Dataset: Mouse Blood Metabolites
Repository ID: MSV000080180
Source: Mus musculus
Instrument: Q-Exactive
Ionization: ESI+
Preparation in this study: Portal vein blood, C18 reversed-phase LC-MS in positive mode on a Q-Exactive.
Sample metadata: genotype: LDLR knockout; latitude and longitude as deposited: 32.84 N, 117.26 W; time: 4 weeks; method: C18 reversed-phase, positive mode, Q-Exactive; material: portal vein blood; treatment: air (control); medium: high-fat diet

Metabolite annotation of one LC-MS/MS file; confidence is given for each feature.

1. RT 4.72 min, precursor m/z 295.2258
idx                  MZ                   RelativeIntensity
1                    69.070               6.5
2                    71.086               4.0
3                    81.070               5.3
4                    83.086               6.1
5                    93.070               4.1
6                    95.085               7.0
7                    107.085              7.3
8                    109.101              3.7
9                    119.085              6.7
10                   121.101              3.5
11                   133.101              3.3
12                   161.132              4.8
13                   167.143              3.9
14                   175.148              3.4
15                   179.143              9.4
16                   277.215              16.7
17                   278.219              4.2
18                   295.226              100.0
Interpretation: C18H31O3+; most likely C18H30O3 as [M+H]+. No structure assigned. Estimated probability 0.82.
Assigned peaks: 69.070 = C5H9+ | 71.086 = C5H11+ | 81.070 = C6H9+ | 83.086 = C6H11+ | 93.070 = C7H9+ | 95.085 = C7H11+ | 107.085 = C8H11+ | 109.101 = C8H13+ | 119.085 = C9H11+ | 121.101 = C9H13+ | 133.101 = C10H13+ | 161.132 = C12H17+ | 167.143 = C11H19O+ | 175.148 = C13H19+ | 179.143 = C12H19O+ | 277.215 = C18H29O2+ | 295.226 = C18H31O3+ precursor
Candidates for C18H30O3 [M+H]+, with the chance of each: 0.30 3,4-Dimethyl-5-pentyl-2-furanheptanoic acid, CCCCCc1oc(CCCCCCC(=O)O)c(C)c1C | 0.04 8-(3-hexylfuran-2-yl)octanoic acid, CCCCCCc1ccoc1CCCCCCCC(=O)O | 0.04 8-(5-hexylfuran-2-yl)octanoic acid, CCCCCCc1ccc(CCCCCCCC(=O)O)o1 | 0.62 other

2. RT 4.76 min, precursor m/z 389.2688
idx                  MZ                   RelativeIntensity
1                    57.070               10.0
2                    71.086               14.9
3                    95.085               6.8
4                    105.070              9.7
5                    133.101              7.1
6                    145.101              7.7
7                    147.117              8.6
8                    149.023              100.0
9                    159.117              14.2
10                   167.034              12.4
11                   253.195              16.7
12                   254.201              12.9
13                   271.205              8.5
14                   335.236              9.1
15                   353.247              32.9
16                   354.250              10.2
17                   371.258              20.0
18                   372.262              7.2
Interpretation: The ion is C24H37O4+. Estimated probability 1.00.
Assigned peaks: 57.070 = C4H9+ | 71.086 = C5H11+ | 95.085 = C7H11+ | 105.070 = C8H9+ | 133.101 = C10H13+ | 145.101 = C11H13+ | 147.117 = C11H15+ | 149.023 = C8H5O3+ | 159.117 = C12H15+ | 167.034 = C8H7O4+ | 253.195 = C19H25+ | 271.205 = C19H27O+ | 335.236 = C24H31O+ | 353.247 = C24H33O2+ | 371.258 = C24H35O3+

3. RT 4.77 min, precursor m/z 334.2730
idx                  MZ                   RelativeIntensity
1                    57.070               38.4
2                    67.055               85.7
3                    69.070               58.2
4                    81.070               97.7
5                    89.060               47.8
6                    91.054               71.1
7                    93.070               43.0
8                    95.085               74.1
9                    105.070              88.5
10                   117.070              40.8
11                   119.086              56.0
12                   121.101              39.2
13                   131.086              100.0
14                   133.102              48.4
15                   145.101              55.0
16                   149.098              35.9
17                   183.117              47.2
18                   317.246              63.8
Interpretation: Best ion formula, uncertain: C21H36NO2+. Estimated probability 0.84.
Assigned peaks: 57.070 = C4H9+ | 67.055 = C5H7+ | 69.070 = C5H9+ | 81.070 = C6H9+ | 91.054 = C7H7+ | 93.070 = C7H9+ | 95.085 = C7H11+ | 105.070 = C8H9+ | 117.070 = C9H9+ | 119.086 = C9H11+ | 121.101 = C9H13+ | 131.086 = C10H11+ | 133.102 = C10H13+ | 145.101 = C11H13+ | 183.117 = C14H15+ | 317.246 = C21H33O2+

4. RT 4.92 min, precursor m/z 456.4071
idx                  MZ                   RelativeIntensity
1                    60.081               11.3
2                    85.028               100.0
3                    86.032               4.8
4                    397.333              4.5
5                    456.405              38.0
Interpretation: Fragments are those of a acylcarnitine. Mass fits CAR 20:0, C27H53NO4, as [M+H]+. Branching and the place of the chain on the backbone are not determined.
Assigned peaks: 60.081 = C3H10N+ | 85.028 = C4H5O2+ | 397.333 = C24H45O4+ | 456.405 = C27H54NO4+ precursor

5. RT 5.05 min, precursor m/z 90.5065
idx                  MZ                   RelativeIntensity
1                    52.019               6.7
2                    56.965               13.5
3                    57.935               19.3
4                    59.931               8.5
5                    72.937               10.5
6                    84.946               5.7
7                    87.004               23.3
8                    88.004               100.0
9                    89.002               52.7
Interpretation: Unassigned.

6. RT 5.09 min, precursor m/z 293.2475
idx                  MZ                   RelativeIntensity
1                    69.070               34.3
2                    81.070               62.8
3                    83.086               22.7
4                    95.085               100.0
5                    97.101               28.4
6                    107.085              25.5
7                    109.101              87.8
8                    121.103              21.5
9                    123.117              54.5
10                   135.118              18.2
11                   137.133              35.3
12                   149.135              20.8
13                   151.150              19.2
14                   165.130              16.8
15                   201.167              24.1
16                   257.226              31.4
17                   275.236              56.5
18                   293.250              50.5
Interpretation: The ion is C19H33O2+. Estimated probability 1.00.
Assigned peaks: 69.070 = C5H9+ | 81.070 = C6H9+ | 83.086 = C6H11+ | 95.085 = C7H11+ | 97.101 = C7H13+ | 107.085 = C8H11+ | 109.101 = C8H13+ | 123.117 = C9H15+ | 137.133 = C10H17+ | 257.226 = C19H29+ | 275.236 = C19H31O+ | 293.250 = C19H33O2+ precursor

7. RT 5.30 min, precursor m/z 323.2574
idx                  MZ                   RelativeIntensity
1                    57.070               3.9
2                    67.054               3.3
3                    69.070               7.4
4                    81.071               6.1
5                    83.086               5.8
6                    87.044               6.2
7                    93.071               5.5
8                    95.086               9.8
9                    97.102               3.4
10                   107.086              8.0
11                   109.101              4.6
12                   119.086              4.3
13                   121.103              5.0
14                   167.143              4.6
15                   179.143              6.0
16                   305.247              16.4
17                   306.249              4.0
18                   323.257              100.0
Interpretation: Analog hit: FA 18:1 | [M+H-H2O]+ | delta +58.0055 | +C2H2O2. That gives C20H35O3+. Treat the relationship as a lead only.
Assigned peaks: 57.070 = C4H9+ | 67.054 = C5H7+ | 69.070 = C5H9+ | 81.071 = C6H9+ | 83.086 = C6H11+ | 93.071 = C7H9+ | 95.086 = C7H11+ | 97.102 = C7H13+ | 107.086 = C8H11+ | 109.101 = C8H13+ | 305.247 = C20H33O2+ | 323.257 = C20H35O3+ precursor

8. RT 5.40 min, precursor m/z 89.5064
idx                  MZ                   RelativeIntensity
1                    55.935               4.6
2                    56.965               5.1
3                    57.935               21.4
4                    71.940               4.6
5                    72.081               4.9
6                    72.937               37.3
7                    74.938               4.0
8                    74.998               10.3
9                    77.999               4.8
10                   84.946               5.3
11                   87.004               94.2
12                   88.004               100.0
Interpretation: Unknown.

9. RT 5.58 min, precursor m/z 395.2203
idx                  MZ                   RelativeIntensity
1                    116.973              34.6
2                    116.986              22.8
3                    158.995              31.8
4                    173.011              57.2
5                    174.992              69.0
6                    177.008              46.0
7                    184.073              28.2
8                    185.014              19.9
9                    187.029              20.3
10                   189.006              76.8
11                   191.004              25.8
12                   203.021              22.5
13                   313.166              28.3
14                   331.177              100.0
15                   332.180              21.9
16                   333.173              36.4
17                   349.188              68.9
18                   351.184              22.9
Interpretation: No confident match or formula.

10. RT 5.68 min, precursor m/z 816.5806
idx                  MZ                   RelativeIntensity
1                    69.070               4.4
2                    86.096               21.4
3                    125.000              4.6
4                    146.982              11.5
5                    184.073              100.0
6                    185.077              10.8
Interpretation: Not annotated.

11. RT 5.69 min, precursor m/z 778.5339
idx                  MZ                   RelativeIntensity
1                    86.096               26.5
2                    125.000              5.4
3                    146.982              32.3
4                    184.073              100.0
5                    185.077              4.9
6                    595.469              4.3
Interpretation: The ion is C42H78NNaO8P+. Estimated probability 0.97.
Assigned peaks: 86.096 = C5H12N+ | 146.982 = C2H5NaO4P+

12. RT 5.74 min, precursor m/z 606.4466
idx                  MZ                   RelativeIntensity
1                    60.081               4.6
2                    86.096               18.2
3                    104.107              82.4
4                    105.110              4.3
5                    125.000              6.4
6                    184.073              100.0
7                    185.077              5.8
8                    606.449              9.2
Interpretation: Lipid: LPC 24:1 (C32H64NO7P, [M+H]+).
Assigned peaks: 60.081 = C3H10N+ | 86.096 = C5H12N+ | 104.107 = C5H14NO+ | 125.000 = C2H6O4P+ | 184.073 = C5H15NO4P+ | 606.449 = C32H65NO7P+ precursor

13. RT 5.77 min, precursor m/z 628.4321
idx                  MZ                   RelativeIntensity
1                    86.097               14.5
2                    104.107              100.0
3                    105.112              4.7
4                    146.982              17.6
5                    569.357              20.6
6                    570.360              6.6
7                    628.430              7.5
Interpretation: Lipid LPC 24:1 (C32H64NO7P, [M+Na]+); chains and positions are not fixed. Estimated probability 0.93.
Assigned peaks: 86.097 = C5H12N+ | 104.107 = C5H14NO+ | 146.982 = C2H5NaO4P+ | 569.357 = C29H55NaO7P+ | 628.430 = C32H64NNaO7P+ precursor

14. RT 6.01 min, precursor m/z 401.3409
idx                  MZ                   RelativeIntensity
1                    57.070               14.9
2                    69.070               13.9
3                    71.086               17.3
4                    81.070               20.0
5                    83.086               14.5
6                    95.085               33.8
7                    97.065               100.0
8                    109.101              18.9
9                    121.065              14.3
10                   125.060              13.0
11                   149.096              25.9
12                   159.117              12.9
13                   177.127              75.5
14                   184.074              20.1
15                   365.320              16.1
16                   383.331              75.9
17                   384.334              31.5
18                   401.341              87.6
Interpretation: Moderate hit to 7-alpha-hydroxy-4-cholesten-3-one, CC(C)CCCC(C)C1CCC2C3C(O)CC4=CC(=O)CCC4(C)C3CCC12C; C27H44O2 as [M+H]+. The formula is firmer than the structure. Alternative with the same formula: 7alpha-Hydroxy-4-cholesten-3-one (CC(C)CCCC(C)C1CCC2C3C(O)C=C4CC(=O)CCC4(C)C3CCC12C).
Assigned peaks: 71.086 = C5H11+ | 81.070 = C6H9+ | 83.086 = C6H11+ | 95.085 = C7H11+ | 97.065 = C6H9O+ | 109.101 = C8H13+ | 121.065 = C8H9O+ | 125.060 = C7H9O2+ | 149.096 = C10H13O+ | 177.127 = C12H17O+ | 365.320 = C27H41+ | 383.331 = C27H43O+ | 401.341 = C27H45O2+ precursor

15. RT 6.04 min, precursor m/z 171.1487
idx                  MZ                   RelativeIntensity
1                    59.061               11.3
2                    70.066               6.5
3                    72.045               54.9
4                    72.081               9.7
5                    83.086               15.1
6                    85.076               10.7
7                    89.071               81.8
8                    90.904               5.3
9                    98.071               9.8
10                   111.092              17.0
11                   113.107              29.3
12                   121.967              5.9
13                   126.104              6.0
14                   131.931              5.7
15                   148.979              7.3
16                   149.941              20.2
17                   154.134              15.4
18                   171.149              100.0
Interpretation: C9H19N2O+; most likely C9H18N2O as [M+H]+. No structure assigned. Estimated probability 0.92.
Assigned peaks: 59.061 = C2H7N2+ | 70.066 = C4H8N+ | 72.045 = C3H6NO+ | 72.081 = C4H10N+ | 83.086 = C6H11+ | 85.076 = C4H9N2+ | 89.071 = C3H9N2O+ | 111.092 = C6H11N2+ | 113.107 = C6H13N2+ | 171.149 = C9H19N2O+ precursor

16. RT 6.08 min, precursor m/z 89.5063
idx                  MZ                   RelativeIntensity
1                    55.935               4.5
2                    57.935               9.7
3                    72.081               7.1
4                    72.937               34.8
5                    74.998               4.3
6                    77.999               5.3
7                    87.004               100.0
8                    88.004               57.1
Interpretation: No confident match or formula.

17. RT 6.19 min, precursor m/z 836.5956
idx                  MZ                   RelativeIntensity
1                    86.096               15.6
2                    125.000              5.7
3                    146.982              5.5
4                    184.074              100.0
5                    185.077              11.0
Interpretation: Unknown.

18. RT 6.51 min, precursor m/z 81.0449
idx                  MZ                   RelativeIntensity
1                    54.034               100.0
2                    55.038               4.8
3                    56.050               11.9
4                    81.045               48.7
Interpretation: C4H5N2+; most likely C4H4N2 as [M+H]+. No structure assigned. Estimated probability 0.97.
Assigned peaks: 54.034 = C3H4N+ | 81.045 = C4H5N2+ precursor
Candidates for C4H4N2 [M+H]+, with the chance of each: 0.30 Pyrimidine, c1cncnc1 | 0.24 Pyrazine, c1cnccn1 | 0.07 Pyridazine, c1ccnnc1 | 0.39 other

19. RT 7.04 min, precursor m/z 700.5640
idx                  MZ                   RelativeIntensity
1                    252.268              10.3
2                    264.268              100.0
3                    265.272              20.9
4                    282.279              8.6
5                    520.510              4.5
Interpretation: Formula C40H78NO6P ([M+H]+), rings plus double bonds: 3. No structure assigned.
Assigned peaks: 252.268 = C17H34N+ | 264.268 = C18H34N+ | 282.279 = C18H36NO+ | 520.510 = C34H66NO2+

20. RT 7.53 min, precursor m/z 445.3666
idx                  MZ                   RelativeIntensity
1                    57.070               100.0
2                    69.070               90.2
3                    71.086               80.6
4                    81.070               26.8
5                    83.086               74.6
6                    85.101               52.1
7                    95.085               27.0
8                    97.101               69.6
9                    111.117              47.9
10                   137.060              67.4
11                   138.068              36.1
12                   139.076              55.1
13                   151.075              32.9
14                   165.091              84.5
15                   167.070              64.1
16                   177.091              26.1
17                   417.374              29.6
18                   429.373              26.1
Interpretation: The ion is C29H49O3+. Class: Prenol lipids. Estimated probability 0.97.
Assigned peaks: 57.070 = C4H9+ | 69.070 = C5H9+ | 71.086 = C5H11+ | 81.070 = C6H9+ | 83.086 = C6H11+ | 85.101 = C6H13+ | 95.085 = C7H11+ | 97.101 = C7H13+ | 111.117 = C8H15+ | 137.060 = C8H9O2+ | 138.068 = C8H10O2+• | 139.076 = C8H11O2+ | 151.075 = C9H11O2+ | 165.091 = C10H13O2+ | 167.070 = C9H11O3+ | 177.091 = C11H13O2+ | 417.374 = C28H49O2+

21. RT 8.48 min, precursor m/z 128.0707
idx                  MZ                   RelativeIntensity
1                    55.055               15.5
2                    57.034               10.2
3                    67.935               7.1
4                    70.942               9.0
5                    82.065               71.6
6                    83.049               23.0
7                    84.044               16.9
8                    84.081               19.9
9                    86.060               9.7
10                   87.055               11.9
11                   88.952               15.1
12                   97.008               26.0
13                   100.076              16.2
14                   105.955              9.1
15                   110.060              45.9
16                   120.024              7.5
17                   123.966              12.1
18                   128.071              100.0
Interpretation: The ion is C6H10NO2+. Estimated probability 0.98.
Assigned peaks: 55.055 = C4H7+ | 57.034 = C3H5O+ | 82.065 = C5H8N+ | 83.049 = C5H7O+ | 84.044 = C4H6NO+ | 84.081 = C5H10N+ | 86.060 = C4H8NO+ | 100.076 = C5H10NO+ | 110.060 = C6H8NO+ | 128.071 = C6H10NO2+ precursor
